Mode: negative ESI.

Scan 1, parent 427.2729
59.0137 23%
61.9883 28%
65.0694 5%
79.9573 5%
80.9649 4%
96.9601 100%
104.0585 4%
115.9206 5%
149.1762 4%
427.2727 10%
No annotation. Collision energy 27.5.

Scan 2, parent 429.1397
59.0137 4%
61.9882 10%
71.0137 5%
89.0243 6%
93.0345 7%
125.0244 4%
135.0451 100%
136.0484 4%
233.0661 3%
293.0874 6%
Ion formula C19H25O11-; adduct and structure open. Class: Organooxygen compounds. Confidence 1.00. Collision energy 27.5.
Assigned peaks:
59.0137: C2H3O2-
71.0137: C3H3O2-
89.0243: C3H5O3-
93.0345: C6H5O-
125.0244: C6H5O3-
135.0451: C8H7O2-
293.0874: C11H17O9-

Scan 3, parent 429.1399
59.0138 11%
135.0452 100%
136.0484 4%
Likely formula C19H26O11 ([M-H]-, ion C19H25O11-). Confidence 1.00. Collision energy 27.5.
Assigned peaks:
59.0138: C2H3O2-
135.0452: C8H7O2-

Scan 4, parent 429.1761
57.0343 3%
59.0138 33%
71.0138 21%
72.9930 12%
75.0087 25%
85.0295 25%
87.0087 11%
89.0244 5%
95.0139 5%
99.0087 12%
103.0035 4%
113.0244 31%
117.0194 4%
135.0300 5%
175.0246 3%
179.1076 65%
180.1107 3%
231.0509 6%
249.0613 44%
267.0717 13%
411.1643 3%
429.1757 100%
Ion formula C20H29O10-; adduct and structure open. Confidence 1.00. Collision energy 27.5.
Assigned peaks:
57.0343: C3H5O-
59.0138: C2H3O2-
71.0138: C3H3O2-
72.9930: C2HO3-
75.0087: C2H3O3-
85.0295: C4H5O2-
87.0087: C3H3O3-
89.0244: C3H5O3-
95.0139: C5H3O2-
99.0087: C4H3O3-
103.0035: C3H3O4-
113.0244: C5H5O3-
117.0194: C4H5O4-
135.0300: C4H7O5-
175.0246: C6H7O6-
179.1076: C11H15O2-
231.0509: C9H11O7-
249.0613: C9H13O8-
267.0717: C9H15O9-
429.1757: C20H29O10- (precursor)

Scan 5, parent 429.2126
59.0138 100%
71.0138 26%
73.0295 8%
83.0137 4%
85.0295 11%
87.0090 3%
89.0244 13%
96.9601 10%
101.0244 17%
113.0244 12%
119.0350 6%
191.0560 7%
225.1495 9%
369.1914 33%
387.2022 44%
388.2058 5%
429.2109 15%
Ion formula C21H33O9-; adduct and structure open. Confidence 1.00. Collision energy 27.5.
Assigned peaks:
59.0138: C2H3O2-
71.0138: C3H3O2-
73.0295: C3H5O2-
85.0295: C4H5O2-
89.0244: C3H5O3-
101.0244: C4H5O3-
113.0244: C5H5O3-
119.0350: C4H7O4-
191.0560: C7H11O6-
225.1495: C13H21O3-
369.1914: C19H29O7-
387.2022: C19H31O8-
429.2109: C21H33O9- (precursor)

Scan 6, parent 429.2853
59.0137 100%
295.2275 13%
Best ion formula, uncertain: C23H41O7-. Confidence 0.67. Collision energy 27.5.
Assigned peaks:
59.0137: C2H3O2-
295.2275: C18H31O3-

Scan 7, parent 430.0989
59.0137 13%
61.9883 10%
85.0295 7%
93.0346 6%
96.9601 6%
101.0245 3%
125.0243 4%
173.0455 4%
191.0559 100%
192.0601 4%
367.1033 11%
Level 4: C17H20NO12-. Collision energy 27.5.
Assigned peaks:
59.0137: C2H3O2-
85.0295: C4H5O2-
93.0346: C6H5O-
191.0559: C7H11O6-

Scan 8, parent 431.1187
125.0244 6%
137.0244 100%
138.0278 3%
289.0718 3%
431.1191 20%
Likely formula C18H24O12 ([M-H]-, ion C18H23O12-). Confidence 0.94. Collision energy 27.5.
Ranked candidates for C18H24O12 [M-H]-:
O=C(OC1OC(COC2OCC(O)C(O)C2O)C(O)C(O)C1O)c1ccc(O)cc1 (in silico) 0.06
O=C(O)c1ccc(OC2OC(COC3OCC(O)(CO)C3O)C(O)C(O)C2O)cc1 0.04
Apiosylglucosyl 4-hydroxybenzoate, O=C(OC1OC(COC2OCC(O)(CO)C2O)C(O)C(O)C1O)c1ccc(O)cc1 0.04
O=C(O)c1ccc(OC2OC(COC3OCC(O)C(O)C3O)C(O)C(O)C2O)cc1 (in silico) 0.03
other 0.83
Assigned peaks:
125.0244: C6H5O3-
137.0244: C7H5O3-
431.1191: C18H23O12- (precursor)

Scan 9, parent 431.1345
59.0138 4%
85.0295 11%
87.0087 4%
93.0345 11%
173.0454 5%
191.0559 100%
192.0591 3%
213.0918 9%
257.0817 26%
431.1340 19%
Likely formula C22H24O9 ([M-H]-, ion C22H23O9-). Confidence 0.91. Collision energy 27.5.
Assigned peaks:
85.0295: C4H5O2-
87.0087: C3H3O3-
93.0345: C6H5O-
173.0454: C7H9O5-
191.0559: C7H11O6-
213.0918: C14H13O2-
257.0817: C15H13O4-
431.1340: C22H23O9- (precursor)

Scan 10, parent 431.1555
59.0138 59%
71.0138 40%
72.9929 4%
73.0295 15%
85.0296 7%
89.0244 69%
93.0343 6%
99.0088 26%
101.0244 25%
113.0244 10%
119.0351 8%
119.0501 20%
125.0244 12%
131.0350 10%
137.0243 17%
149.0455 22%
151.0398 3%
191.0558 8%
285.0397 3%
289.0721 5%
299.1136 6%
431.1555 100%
osmanthuside H, C19H28O11, [M-H]-, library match (level 2). SMILES OCC1(O)COC(OCC2OC(OCCc3ccc(O)cc3)C(O)C(O)C2O)C1O Alternative with the same formula: Darendoside A (OCC1OC(OCCc2ccc(O)cc2)C(OC2OCC(O)(CO)C2O)C(O)C1O). Collision energy 27.5.
Assigned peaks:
59.0138: C2H3O2-
71.0138: C3H3O2-
73.0295: C3H5O2-
85.0296: C4H5O2-
89.0244: C3H5O3-
99.0088: C4H3O3-
101.0244: C4H5O3-
113.0244: C5H5O3-
119.0351: C4H7O4-
119.0501: C8H7O-
125.0244: C6H5O3-
131.0350: C5H7O4-
149.0455: C5H9O5-
191.0558: C7H11O6-
299.1136: C14H19O7-
431.1555: C19H27O11- (precursor)

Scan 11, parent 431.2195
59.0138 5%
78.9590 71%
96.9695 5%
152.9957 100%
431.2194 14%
Lipid LPA 18:3 (C21H37O7P, [M-H]-); chains and positions are not fixed. Confidence 0.97. Collision energy 27.5.
Assigned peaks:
59.0138: C2H3O2-
78.9590: O3P-
96.9695: H2O4P-
152.9957: C3H6O5P-
431.2194: C21H36O7P- (precursor)

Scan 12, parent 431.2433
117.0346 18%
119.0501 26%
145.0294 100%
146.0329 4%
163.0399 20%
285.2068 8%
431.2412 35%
Likely formula C25H36O6 ([M-H]-, ion C25H35O6-). Confidence 0.98. Collision energy 27.5.
Assigned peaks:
117.0346: C8H5O-
119.0501: C8H7O-
145.0294: C9H5O2-
163.0399: C9H7O3-
285.2068: C16H29O4-
431.2412: C25H35O6- (precursor)

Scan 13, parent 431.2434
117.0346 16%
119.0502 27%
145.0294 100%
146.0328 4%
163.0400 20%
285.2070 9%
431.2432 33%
Likely formula C25H36O6 ([M-H]-, ion C25H35O6-). Confidence 0.98. Collision energy 27.5.
Assigned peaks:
117.0346: C8H5O-
119.0502: C8H7O-
145.0294: C9H5O2-
163.0400: C9H7O3-
285.2070: C16H29O4-
431.2432: C25H35O6- (precursor)

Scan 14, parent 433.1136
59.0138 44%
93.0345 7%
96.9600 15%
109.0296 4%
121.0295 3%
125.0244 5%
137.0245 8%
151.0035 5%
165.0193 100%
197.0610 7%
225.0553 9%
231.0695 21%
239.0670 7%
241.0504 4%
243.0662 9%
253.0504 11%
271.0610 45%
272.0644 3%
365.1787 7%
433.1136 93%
Likely formula C21H22O10 ([M-H]-, ion C21H21O10-). Confidence 0.98. Collision energy 27.5.
Assigned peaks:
59.0138: C2H3O2-
93.0345: C6H5O-
125.0244: C6H5O3-
137.0245: C7H5O3-
165.0193: C8H5O4-
197.0610: C13H9O2-
225.0553: C14H9O3-
243.0662: C14H11O4-
253.0504: C15H9O4-
271.0610: C15H11O5-
433.1136: C21H21O10- (precursor)

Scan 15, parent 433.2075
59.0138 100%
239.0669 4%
Ion formula C20H33O10-; adduct and structure open. Confidence 0.93. Collision energy 27.5.
Assigned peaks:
59.0138: C2H3O2-

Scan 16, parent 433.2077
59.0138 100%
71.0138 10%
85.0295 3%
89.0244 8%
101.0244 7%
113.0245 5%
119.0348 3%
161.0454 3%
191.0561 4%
Ion formula C20H33O10-; adduct and structure open. Confidence 1.00. Collision energy 27.5.
Assigned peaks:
59.0138: C2H3O2-
71.0138: C3H3O2-
89.0244: C3H5O3-
101.0244: C4H5O3-
113.0245: C5H5O3-

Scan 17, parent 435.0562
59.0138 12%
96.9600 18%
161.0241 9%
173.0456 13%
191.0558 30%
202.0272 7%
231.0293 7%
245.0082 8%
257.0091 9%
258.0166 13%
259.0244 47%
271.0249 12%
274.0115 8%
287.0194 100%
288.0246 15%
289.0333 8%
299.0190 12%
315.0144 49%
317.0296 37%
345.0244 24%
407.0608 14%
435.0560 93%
Likely formula C19H16O12 ([M-H]-, ion C19H15O12-). Confidence 0.97. Collision energy 27.5.
Assigned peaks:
59.0138: C2H3O2-
161.0241: C9H5O3-
173.0456: C7H9O5-
259.0244: C13H7O6-
435.0560: C19H15O12- (precursor)

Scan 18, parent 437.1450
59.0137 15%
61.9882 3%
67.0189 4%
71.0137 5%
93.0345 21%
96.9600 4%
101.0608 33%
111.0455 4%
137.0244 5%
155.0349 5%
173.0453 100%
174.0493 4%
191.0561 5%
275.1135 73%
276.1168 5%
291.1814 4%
Likely formula C21H26O10 ([M-H]-, ion C21H25O10-). Class: Organooxygen compounds. Confidence 0.99. Collision energy 27.5.
Assigned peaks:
59.0137: C2H3O2-
71.0137: C3H3O2-
93.0345: C6H5O-
101.0608: C5H9O2-
111.0455: C6H7O2-
137.0244: C7H5O3-
155.0349: C7H7O4-
173.0453: C7H9O5-
191.0561: C7H11O6-
275.1135: C12H19O7-

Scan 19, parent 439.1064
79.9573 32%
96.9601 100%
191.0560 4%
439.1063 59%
Likely formula C20H24O9S ([M-H]-, ion C20H23O9S-). Confidence 0.92. Collision energy 27.5.
Ranked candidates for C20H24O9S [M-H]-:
COc1cc(CC2COC(c3ccc(O)c(OC)c3)C2COS(=O)(=O)O)ccc1O (in silico) 0.13
COc1cc(C2c3cc(O)c(OC)cc3CC(CO)C2COS(=O)(=O)O)ccc1O 0.05
other 0.82
Assigned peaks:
96.9601: HO4S-
191.0560: C7H11O6-
439.1063: C20H23O9S- (precursor)

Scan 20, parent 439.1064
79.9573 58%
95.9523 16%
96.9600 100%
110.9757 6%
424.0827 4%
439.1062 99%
Likely formula C20H24O9S ([M-H]-, ion C20H23O9S-). Confidence 0.93. Collision energy 27.5.
Ranked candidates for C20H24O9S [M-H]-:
COc1cc(CC2COC(c3ccc(O)c(OC)c3)C2COS(=O)(=O)O)ccc1O (in silico) 0.13
COc1cc(C2c3cc(O)c(OC)cc3CC(CO)C2COS(=O)(=O)O)ccc1O 0.05
other 0.82
Assigned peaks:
96.9600: HO4S-
110.9757: CH3O4S-
439.1062: C20H23O9S- (precursor)

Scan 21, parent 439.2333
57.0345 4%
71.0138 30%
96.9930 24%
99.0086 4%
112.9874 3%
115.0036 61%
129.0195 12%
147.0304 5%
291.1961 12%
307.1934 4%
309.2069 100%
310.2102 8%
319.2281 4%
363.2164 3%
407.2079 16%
Likely formula C23H36O8 ([M-H]-, ion C23H35O8-). Confidence 0.98. Collision energy 27.5.
Assigned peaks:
57.0345: C3H5O-
71.0138: C3H3O2-
96.9930: C4HO3-
115.0036: C4H3O4-
129.0195: C5H5O4-
147.0304: C5H7O5-
291.1961: C18H27O3-
309.2069: C18H29O4-
319.2281: C20H31O3-
407.2079: C22H31O7-

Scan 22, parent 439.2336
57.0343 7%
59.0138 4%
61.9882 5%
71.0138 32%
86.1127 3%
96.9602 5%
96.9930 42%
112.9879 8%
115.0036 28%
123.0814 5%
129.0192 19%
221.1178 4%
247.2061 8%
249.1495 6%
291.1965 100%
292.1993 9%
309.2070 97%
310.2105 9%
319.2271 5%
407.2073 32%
Likely formula C23H36O8 ([M-H]-, ion C23H35O8-). Confidence 0.97. Collision energy 27.5.
Assigned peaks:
57.0343: C3H5O-
71.0138: C3H3O2-
96.9930: C4HO3-
112.9879: C4HO4-
115.0036: C4H3O4-
123.0814: C8H11O-
129.0192: C5H5O4-
221.1178: C13H17O3-
249.1495: C15H21O3-
291.1965: C18H27O3-
309.2070: C18H29O4-
407.2073: C22H31O7-

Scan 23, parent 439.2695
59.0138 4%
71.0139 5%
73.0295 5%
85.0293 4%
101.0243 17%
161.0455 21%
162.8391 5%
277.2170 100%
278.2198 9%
Ion formula C24H39O7-; adduct and structure open. Confidence 0.98. Collision energy 27.5.
Assigned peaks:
59.0138: C2H3O2-
71.0139: C3H3O2-
73.0295: C3H5O2-
101.0243: C4H5O3-
161.0455: C6H9O5-
277.2170: C18H29O2-

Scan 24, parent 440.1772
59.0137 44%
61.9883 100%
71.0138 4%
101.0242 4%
Precursor ion composition C17H30NO12-; no structure assigned. Collision energy 27.5.
Assigned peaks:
59.0137: C2H3O2-

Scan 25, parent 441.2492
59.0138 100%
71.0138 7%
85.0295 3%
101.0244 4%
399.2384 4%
Likely formula C23H38O8 ([M-H]-, ion C23H37O8-). Confidence 0.93. Collision energy 27.5.
Assigned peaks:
59.0138: C2H3O2-
71.0138: C3H3O2-
101.0244: C4H5O3-

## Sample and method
Source given for the study: Coffea arabica
Instrument: Q Exactive
Dataset: Reference metabolome of Coffea arabica, several tissues, redundant spectra removed
